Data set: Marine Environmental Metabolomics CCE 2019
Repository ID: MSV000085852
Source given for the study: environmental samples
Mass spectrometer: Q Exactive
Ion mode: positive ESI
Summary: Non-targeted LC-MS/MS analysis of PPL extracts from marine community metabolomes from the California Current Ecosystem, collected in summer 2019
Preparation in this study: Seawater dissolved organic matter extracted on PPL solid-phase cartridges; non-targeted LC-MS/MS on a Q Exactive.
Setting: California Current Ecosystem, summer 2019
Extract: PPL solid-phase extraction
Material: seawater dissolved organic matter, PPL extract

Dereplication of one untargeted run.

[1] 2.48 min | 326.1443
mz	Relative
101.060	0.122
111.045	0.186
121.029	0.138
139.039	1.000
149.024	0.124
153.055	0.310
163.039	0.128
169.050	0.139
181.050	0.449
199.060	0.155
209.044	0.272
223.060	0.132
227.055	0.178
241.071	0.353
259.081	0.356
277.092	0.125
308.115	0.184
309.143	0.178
C12H24NO9+; most likely C12H20O9 as [M+NH4]+. No structure assigned.
Fragment ions: 101.060 C5H9O2+; 111.045 C6H7O2+; 121.029 C7H5O2+; 139.039 C7H7O3+ loss of C5H17NO6; 149.024 C8H5O3+ loss of C4H19NO6; 153.055 C8H9O3+ loss of C4H15NO6; 163.039 C9H7O3+ loss of C3H17NO6; 169.050 C8H9O4+ loss of C4H15NO5; 181.050 C9H9O4+ loss of C3H15NO5; 199.060 C9H11O5+ loss of C3H13NO4; 209.044 C10H9O5+ loss of C2H15NO4; 223.060 C11H11O5+ loss of CH13NO4; 227.055 C10H11O6+ loss of C2H13NO3; 241.071 C11H13O6+ loss of CH11NO3; 259.081 C11H15O7+ loss of CH9NO2; 277.092 C11H17O8+ loss of CH7NO

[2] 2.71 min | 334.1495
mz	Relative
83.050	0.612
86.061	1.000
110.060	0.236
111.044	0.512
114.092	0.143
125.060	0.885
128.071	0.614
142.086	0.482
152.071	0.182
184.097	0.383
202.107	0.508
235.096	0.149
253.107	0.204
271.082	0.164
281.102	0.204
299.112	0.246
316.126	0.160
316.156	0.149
The ion is C14H24NO8+.
Fragment ions: 83.050 C5H7O+; 111.044 C6H7O2+; 125.060 C7H9O2+; 152.071 C8H10NO2+ loss of C6H14O6; 184.097 C9H14NO3+ loss of C5H10O5; 202.107 C9H16NO4+ loss of C5H8O4; 253.107 C13H17O5+ loss of CH7NO3; 271.082 C12H15O7+ loss of C2H9NO; 281.102 C14H17O6+ loss of 2 H2O + NH3

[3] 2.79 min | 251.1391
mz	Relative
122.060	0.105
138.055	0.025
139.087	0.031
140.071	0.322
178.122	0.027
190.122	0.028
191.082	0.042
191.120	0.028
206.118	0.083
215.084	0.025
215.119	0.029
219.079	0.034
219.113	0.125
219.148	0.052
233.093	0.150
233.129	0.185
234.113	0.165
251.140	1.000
C13H19N2O3+; most likely C13H18N2O3 as [M+H]+. No structure assigned.
Fragment ions: 122.060 C7H8NO+ loss of C6H11NO2; 138.055 C7H8NO2+ loss of C6H11NO; 139.087 C7H11N2O+ loss of C6H8O2; 140.071 C7H10NO2+ loss of C6H9NO; 178.122 C11H16NO+ loss of C2H3NO2; 191.082 C10H11N2O2+ loss of C3H8O; 206.118 C12H16NO2+ loss of CH3NO; 215.119 C13H15N2O+ loss of 2 H2O; 219.113 C12H15N2O2+ loss of CH4O; 233.129 C13H17N2O2+ loss of H2O; 234.113 C13H16NO3+ loss of NH3; 251.140 C13H19N2O3+ precursor
Ranked candidates for C13H18N2O3 [M+H]+: Cladosin C (major tautomer), CC(C)=C1NC(=O)C(C(=N)C=CCC(C)O)=C1O 14%; none of these 86%

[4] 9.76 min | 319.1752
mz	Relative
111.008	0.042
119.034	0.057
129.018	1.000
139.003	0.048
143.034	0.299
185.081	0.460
C15H27O7+; most likely C15H26O7 as [M+H]+. No structure assigned. Class: Carboxylic acids and derivatives.
Fragment ions: 111.008 C5H3O3+; 119.034 C4H7O4+; 129.018 C5H5O4+ loss of C10H22O3; 143.034 C6H7O4+ loss of C9H20O3; 185.081 C9H13O4+ loss of C6H14O3
Ranked candidates for C15H26O7 [M+H]+: CCCCOC(=O)CC(O)(CC(=O)OCCCC)C(=O)OC (in silico) 12%; CCCCOC(=O)CC(O)(CC(=O)OC)C(=O)OCCCC (in silico) 7%; CCCCOC(CC(=O)OC)(CC(=O)OCCC)C(=O)OC 3%; none of these 78%

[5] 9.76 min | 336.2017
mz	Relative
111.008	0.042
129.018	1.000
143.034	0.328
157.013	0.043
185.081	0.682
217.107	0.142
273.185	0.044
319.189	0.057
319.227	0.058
C15H30NO7+; most likely C15H26O7 as [M+NH4]+. No structure assigned. Class: Carboxylic acids and derivatives.
Fragment ions: 111.008 C5H3O3+; 129.018 C5H5O4+; 143.034 C6H7O4+ loss of C9H23NO3; 157.013 C6H5O5+ loss of C9H25NO2
Ranked candidates for C15H26O7 [M+NH4]+: CCCCOC(=O)CC(O)(CC(=O)OCCCC)C(=O)OC (in silico) 8%; CCCCOC(=O)CC(O)(CC(=O)OC)C(=O)OCCCC (in silico) 4%; none of these 88%

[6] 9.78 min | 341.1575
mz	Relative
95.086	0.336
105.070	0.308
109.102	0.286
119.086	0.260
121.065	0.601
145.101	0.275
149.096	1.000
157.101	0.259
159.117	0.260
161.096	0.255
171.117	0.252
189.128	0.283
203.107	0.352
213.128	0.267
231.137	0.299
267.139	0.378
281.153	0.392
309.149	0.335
C15H26NaO7+; most likely C15H26O7 as [M+Na]+. No structure assigned. Class: Carboxylic acids and derivatives. Another ion of the same compound would help confirm this.
Fragment ions: 95.086 C7H11+; 105.070 C8H9+; 109.102 C8H13+; 119.086 C9H11+; 121.065 C8H9O+; 145.101 C11H13+ loss of C4H13NaO7; 149.096 C10H13O+ loss of C5H13NaO6; 157.101 C12H13+ loss of C3H13NaO7; 159.117 C12H15+ loss of C3H11NaO7; 161.096 C11H13O+ loss of C4H13NaO6; 171.117 C13H15+ loss of C2H11NaO7; 189.128 C13H17O+ loss of C2H9NaO6; 203.107 C13H15O2+ loss of C2H11NaO5

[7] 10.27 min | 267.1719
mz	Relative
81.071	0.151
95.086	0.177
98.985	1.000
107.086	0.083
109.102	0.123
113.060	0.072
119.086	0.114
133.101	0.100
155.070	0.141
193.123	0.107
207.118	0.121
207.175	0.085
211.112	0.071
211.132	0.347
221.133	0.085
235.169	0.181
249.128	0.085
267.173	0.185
C12H28O4P+; most likely C12H27O4P as [M+H]+. No structure assigned.
Fragment ions: 81.071 C6H9+ loss of C6H19O4P; 95.086 C7H11+ loss of C5H17O4P; 98.985 H4O4P+ loss of C12H24; 107.086 C8H11+ loss of C4H17O4P; 109.102 C8H13+ loss of C4H15O4P; 119.086 C9H11+ loss of C3H17O4P; 133.101 C10H13+ loss of C2H15O4P; 267.173 C12H28O4P+ precursor
Ranked candidates for C12H27O4P [M+H]+: Tributyl phosphate, CCCCOP(=O)(OCCCC)OCCCC 17%; none of these 83%

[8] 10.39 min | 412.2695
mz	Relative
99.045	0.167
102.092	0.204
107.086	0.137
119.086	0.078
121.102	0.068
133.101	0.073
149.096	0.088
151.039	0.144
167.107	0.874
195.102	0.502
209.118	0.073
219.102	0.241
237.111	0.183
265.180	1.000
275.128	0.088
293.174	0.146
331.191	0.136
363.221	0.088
The ion is C22H38NO6+.
Fragment ions: 99.045 C5H7O2+; 107.086 C8H11+; 119.086 C9H11+; 121.102 C9H13+; 133.101 C10H13+; 149.096 C10H13O+; 151.039 C8H7O3+; 167.107 C10H15O2+; 195.102 C11H15O3+; 209.118 C12H17O3+; 219.102 C13H15O3+ loss of C9H23NO3; 265.180 C16H25O3+ loss of C6H13NO3; 331.191 C20H27O4+ loss of C2H11NO2

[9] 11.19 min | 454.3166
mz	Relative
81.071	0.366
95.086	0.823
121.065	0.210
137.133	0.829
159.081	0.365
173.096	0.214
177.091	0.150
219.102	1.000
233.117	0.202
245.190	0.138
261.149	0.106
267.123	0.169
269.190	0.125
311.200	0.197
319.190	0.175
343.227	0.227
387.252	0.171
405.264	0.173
C25H44NO6+; most likely C25H40O6 as [M+NH4]+. No structure assigned.
Fragment ions: 81.071 C6H9+; 95.086 C7H11+; 121.065 C8H9O+; 137.133 C10H17+; 159.081 C11H11O+; 173.096 C12H13O+; 177.091 C11H13O2+; 219.102 C13H15O3+; 233.117 C14H17O3+; 245.190 C17H25O+; 267.123 C14H19O5+ loss of C11H25NO; 343.227 C22H31O3+ loss of C3H13NO3; 405.264 C24H37O5+ loss of CH7NO
